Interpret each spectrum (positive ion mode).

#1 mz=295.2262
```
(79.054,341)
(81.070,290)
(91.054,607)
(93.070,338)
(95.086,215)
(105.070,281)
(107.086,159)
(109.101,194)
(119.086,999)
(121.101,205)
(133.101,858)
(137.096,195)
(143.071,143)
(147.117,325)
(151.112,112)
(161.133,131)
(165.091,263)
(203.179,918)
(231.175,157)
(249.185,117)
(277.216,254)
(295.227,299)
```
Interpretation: Composition C18H31O3+; not identified further. It comes off at 13.2 min.

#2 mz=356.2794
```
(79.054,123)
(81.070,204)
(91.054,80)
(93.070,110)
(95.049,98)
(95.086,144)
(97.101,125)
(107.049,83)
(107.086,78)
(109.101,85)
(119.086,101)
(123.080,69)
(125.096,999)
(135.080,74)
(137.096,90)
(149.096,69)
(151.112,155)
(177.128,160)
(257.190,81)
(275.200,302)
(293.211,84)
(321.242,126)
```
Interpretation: Main product ions: 275.200 C18H27O2+, 177.128 C12H17O+, 151.112 C10H15O+, 125.096 C8H13O+, 95.086 C7H11+, 81.070 C6H9+. Composition C20H38NO4+; not identified further. It comes off at 13.3 min.

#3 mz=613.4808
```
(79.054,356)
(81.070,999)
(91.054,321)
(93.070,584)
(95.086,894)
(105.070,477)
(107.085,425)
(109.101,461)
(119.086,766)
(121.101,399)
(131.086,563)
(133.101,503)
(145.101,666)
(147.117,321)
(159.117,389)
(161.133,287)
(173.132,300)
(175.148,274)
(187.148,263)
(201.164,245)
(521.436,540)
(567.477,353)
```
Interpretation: Fragments: 95.086 C7H11+, 81.070 C6H9+. Composition C39H65O5+; not identified further. It comes off at 13.6 min.

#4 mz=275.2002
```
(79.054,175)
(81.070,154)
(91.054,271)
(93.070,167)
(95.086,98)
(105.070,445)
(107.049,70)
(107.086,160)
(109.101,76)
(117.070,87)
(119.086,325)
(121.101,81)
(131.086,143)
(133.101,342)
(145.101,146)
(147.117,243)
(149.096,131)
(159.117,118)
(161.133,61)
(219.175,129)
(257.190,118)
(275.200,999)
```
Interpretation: Peaks explained: 133.101 C10H13+, 119.086 C9H11+, 105.070 C8H9+, 91.054 C7H7+. Composition C18H27O2+; not identified further. Class: Fatty Acyls. Possibly formed in the source. It comes off at 13.4 min.

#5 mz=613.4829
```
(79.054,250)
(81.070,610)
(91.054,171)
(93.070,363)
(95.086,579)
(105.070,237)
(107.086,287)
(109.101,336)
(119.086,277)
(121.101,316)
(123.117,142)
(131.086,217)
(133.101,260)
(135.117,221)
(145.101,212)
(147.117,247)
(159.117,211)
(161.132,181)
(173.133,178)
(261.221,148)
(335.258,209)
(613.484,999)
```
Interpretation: Fragments: 119.086 C9H11+, 109.101 C8H13+, 107.086 C8H11+, 95.086 C7H11+, 93.070 C7H9+, 81.070 C6H9+. Likely formula C39H64O5 ([M+H]+, ion C39H65O5+). It comes off at 13.5 min.

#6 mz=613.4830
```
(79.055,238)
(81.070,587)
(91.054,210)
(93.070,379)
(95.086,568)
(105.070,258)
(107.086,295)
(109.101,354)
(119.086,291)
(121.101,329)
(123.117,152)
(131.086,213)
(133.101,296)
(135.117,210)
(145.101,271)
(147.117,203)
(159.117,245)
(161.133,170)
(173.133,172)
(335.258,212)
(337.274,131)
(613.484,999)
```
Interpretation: Assigned ions: 133.101 C10H13+, 109.101 C8H13+, 107.086 C8H11+, 95.086 C7H11+, 93.070 C7H9+, 81.070 C6H9+. Likely formula C39H64O5 ([M+H]+, ion C39H65O5+). Class: Glycerolipids. It comes off at 13.3 min.

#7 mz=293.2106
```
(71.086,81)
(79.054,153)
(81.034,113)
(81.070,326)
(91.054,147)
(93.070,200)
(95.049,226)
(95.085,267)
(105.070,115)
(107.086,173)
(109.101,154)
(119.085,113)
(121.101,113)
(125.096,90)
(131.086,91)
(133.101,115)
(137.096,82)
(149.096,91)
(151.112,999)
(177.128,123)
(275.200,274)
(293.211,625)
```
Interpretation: Fragments: 275.200 C18H27O2+, 151.112 C10H15O+, 95.085 C7H11+, 95.049 C6H7O+, 93.070 C7H9+, 81.070 C6H9+. Composition C18H29O3+; not identified further. It comes off at 13.6 min.

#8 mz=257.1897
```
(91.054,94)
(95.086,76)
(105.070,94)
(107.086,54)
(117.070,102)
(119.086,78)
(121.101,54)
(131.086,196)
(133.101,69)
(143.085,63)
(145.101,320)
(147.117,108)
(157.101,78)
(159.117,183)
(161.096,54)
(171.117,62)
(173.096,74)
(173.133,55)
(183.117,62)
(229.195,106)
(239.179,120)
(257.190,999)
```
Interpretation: Peaks explained: 159.117 C12H15+, 145.101 C11H13+, 131.086 C10H11+. Composition C18H25O+; not identified further. It comes off at 13.3 min.

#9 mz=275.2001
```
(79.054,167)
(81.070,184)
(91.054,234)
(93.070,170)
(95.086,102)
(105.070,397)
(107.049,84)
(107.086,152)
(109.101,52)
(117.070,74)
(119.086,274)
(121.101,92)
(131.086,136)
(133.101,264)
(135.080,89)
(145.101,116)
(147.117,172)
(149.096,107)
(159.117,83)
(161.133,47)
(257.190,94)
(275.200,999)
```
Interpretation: Peaks explained: 133.101 C10H13+, 119.086 C9H11+, 105.070 C8H9+. Composition C18H27O2+; not identified further. It comes off at 13.6 min.

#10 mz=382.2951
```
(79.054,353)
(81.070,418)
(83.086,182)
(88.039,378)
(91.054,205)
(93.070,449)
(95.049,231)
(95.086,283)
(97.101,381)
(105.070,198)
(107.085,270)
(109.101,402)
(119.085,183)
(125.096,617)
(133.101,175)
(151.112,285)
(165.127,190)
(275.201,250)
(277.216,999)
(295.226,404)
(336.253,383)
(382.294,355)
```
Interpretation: Assigned ions: 277.216 C18H29O2+, 125.096 C8H13O+. Best ion formula, uncertain: C22H40NO4+. It comes off at 13.3 min.

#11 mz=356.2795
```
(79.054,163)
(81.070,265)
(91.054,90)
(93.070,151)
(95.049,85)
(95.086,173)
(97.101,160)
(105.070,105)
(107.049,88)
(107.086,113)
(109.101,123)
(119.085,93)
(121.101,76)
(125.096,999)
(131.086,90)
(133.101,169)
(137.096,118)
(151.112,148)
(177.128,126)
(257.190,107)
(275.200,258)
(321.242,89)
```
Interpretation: Composition C20H38NO4+; not identified further. Class: Fatty Acyls. It comes off at 13.5 min.

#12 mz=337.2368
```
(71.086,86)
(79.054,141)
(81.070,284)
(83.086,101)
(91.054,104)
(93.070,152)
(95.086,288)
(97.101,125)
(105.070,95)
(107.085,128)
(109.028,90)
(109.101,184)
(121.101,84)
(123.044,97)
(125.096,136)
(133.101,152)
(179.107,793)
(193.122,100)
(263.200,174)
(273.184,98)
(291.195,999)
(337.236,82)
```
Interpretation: Fragments: 291.195 C18H27O3+, 179.107 C11H15O2+, 95.086 C7H11+. Composition C20H33O4+; not identified further. It comes off at 13.6 min.

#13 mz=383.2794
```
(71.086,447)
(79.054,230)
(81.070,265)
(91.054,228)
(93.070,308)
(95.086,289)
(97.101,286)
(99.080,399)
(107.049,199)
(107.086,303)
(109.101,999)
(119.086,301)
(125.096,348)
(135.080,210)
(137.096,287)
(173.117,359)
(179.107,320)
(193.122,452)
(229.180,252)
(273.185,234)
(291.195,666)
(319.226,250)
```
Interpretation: Composition C22H39O5+; not identified further. Class: Fatty Acyls. It comes off at 13.4 min.

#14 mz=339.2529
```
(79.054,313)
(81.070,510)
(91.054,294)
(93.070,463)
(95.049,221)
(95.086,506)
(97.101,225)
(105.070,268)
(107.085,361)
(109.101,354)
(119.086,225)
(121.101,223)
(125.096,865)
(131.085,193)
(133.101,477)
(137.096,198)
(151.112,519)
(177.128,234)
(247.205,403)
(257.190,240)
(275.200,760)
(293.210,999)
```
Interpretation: Main product ions: 293.210 C18H29O3+, 275.200 C18H27O2+, 125.096 C8H13O+. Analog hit: FA 18:2;O3 | [M+H-H2O]+ | delta +28.0313 | +C2H4. Ion formula C20H35O4+. The scaffold is a hypothesis. It comes off at 13.3 min.

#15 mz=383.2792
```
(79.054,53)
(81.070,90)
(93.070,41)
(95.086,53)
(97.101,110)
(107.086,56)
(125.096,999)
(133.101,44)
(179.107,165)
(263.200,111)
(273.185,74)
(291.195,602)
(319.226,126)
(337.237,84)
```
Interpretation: Main product ions: 319.226 C20H31O3+, 263.200 C17H27O2+, 179.107 C11H15O2+, 125.096 C8H13O+, 97.101 C7H13+, 81.070 C6H9+. Likely formula C22H38O5 ([M+H]+, ion C22H39O5+). It comes off at 13.6 min.

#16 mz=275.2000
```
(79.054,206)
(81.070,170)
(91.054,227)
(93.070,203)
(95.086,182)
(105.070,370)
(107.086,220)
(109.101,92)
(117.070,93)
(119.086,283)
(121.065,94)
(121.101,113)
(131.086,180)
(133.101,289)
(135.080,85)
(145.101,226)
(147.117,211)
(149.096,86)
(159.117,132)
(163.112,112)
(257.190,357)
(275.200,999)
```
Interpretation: Composition C18H27O2+; not identified further. Class: Fatty Acyls. Possibly formed in the source. It comes off at 13.3 min.

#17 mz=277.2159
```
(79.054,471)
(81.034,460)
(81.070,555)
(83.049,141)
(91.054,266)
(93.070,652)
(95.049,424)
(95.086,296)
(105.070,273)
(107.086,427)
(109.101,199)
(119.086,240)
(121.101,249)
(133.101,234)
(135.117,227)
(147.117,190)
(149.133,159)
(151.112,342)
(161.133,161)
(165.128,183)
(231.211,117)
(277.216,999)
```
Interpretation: Fragment formulas: 93.070 C7H9+, 81.070 C6H9+. Composition C18H29O2+; not identified further. It comes off at 13.5 min.

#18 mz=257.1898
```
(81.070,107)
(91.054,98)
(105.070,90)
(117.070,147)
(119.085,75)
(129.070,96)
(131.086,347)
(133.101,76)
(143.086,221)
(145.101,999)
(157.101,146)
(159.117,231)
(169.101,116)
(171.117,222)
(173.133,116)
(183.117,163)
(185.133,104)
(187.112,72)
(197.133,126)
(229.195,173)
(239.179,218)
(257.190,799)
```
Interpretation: Composition C18H25O+; not identified further. It comes off at 13.4 min.

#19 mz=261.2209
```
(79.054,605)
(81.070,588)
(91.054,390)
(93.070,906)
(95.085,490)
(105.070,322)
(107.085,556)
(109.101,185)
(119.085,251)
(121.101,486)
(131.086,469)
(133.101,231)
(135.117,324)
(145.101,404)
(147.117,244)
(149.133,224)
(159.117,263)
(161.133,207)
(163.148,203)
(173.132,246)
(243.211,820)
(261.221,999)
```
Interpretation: Fragments: 243.211 C18H27+, 93.070 C7H9+, 81.070 C6H9+, 79.054 C6H7+. Composition C18H29O+; not identified further. It comes off at 13.6 min.

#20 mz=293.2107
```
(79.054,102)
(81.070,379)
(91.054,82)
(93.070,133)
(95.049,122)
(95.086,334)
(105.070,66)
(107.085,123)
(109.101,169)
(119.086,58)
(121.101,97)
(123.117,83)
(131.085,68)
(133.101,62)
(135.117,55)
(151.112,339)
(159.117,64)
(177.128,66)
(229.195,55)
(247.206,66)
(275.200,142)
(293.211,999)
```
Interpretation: Main product ions: 275.200 C18H27O2+, 151.112 C10H15O+, 109.101 C8H13+, 95.086 C7H11+, 93.070 C7H9+, 81.070 C6H9+. Composition C18H29O3+; not identified further. Class: Fatty Acyls. It comes off at 13.2 min.

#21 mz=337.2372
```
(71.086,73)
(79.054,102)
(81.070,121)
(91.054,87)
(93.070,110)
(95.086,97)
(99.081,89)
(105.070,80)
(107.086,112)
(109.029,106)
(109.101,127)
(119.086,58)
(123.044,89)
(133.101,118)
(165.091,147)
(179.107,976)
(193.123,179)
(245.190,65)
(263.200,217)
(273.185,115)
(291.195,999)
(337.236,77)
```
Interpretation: Composition C20H33O4+; not identified further. It comes off at 13.4 min.

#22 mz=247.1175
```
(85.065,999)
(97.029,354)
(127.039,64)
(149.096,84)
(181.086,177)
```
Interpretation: Assigned ions: 181.086 C10H13O3+, 149.096 C10H13O+, 127.039 C6H7O3+, 97.029 C5H5O2+, 85.065 C5H9O+. Composition C11H19O6+; not identified further. It comes off at 13.4 min.

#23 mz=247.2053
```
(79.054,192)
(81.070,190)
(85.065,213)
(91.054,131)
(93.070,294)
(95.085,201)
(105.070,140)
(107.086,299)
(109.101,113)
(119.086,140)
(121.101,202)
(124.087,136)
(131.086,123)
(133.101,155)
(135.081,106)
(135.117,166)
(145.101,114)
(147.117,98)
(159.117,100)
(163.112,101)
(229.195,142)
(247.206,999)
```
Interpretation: Peaks explained: 107.086 C8H11+, 95.085 C7H11+, 93.070 C7H9+, 85.065 C5H9O+. Composition C17H27O+; not identified further. It comes off at 13.3 min.

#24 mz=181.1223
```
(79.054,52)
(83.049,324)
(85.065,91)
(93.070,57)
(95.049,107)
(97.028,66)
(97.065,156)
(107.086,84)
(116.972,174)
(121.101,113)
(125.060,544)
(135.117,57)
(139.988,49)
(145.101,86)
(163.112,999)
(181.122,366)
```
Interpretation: Fragment formulas: 163.112 C11H15O+, 125.060 C7H9O2+, 97.065 C6H9O+, 95.049 C6H7O+, 85.065 C5H9O+, 83.049 C5H7O+. Likely formula C11H16O2 ([M+H]+, ion C11H17O2+). It comes off at 13.4 min.
Chance of each structure for C11H16O2 [M+H]+: 3-methyl-1-(7-oxabicyclo[2.2.1]heptan-2-yl)but-2-en-1-one, CC(C)=CC(=O)C1CC2CCC1O2 (10%); 2,2-dimethyl-5,6,7,8-tetrahydro-3H-chromen-4-one, CC1(C)CC(=O)C2=C(CCCC2)O1 (6%); CC(C)=CC(=O)CC1CCCC1=O (in silico) (3%); not listed (81%)

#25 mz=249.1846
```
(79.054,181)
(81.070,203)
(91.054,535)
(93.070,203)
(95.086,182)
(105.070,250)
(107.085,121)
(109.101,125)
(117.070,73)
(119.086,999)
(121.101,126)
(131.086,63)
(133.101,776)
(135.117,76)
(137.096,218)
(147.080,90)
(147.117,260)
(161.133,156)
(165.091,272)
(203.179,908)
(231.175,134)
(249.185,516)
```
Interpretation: Assigned ions: 203.179 C15H23+, 165.091 C10H13O2+, 147.117 C11H15+, 133.101 C10H13+, 119.086 C9H11+, 91.054 C7H7+. Composition C16H25O2+; not identified further. It comes off at 13.2 min.

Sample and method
Species: Solanum lycopersicum
MS platform: Q Exactive
Preparation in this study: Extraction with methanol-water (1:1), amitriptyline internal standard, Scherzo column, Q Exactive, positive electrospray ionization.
Material: Seedling
Time: 48h
Method: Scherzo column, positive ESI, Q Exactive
Extract: methanol-water (1:1)
Study: Tomato Endophyte Positive Mode
